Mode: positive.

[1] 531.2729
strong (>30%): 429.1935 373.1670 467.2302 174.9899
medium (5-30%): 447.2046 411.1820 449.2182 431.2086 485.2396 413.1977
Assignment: Not annotated. RT 6.9 min.

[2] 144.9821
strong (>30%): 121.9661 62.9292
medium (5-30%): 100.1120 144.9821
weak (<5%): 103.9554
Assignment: Not annotated. RT 8.6 min.

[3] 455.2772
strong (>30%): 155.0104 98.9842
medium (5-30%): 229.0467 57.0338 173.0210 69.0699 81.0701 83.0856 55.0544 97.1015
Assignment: C21H44O8P+; most likely C21H43O8P as [M+H]+. No structure assigned. Likely class: Glycerophospholipids. Confidence 0.96. RT 6.3 min.
Assigned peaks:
m/z 55.0544 C4H7+
m/z 57.0338 C3H5O+
m/z 69.0699 C5H9+
m/z 81.0701 C6H9+
m/z 83.0856 C6H11+
m/z 97.1015 C7H13+
m/z 98.9842 H4O4P+
m/z 155.0104 C3H8O5P+
m/z 173.0210 C3H10O6P+
m/z 229.0467 C6H14O7P+

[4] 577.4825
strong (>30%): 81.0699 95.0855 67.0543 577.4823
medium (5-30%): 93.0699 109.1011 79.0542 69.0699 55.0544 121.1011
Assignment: Ion formula C36H65O5+; adduct and structure open. Confidence 0.92. RT 9.0 min.
Assigned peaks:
m/z 55.0544 C4H7+
m/z 67.0543 C5H7+
m/z 69.0699 C5H9+
m/z 79.0542 C6H7+
m/z 81.0699 C6H9+
m/z 93.0699 C7H9+
m/z 95.0855 C7H11+
m/z 109.1011 C8H13+
m/z 121.1011 C9H13+
m/z 577.4823 C36H65O5+ (precursor)

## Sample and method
Sample origin: Mus musculus
Mass spectrometer: Q Exactive
Preparation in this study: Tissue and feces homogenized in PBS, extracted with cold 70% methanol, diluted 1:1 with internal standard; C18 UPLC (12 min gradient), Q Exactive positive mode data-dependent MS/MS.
Extract: 70% methanol
Genotype: heterozygous Baat knockout
Material: feces
Dataset: BAAT knockout mouse metabolome
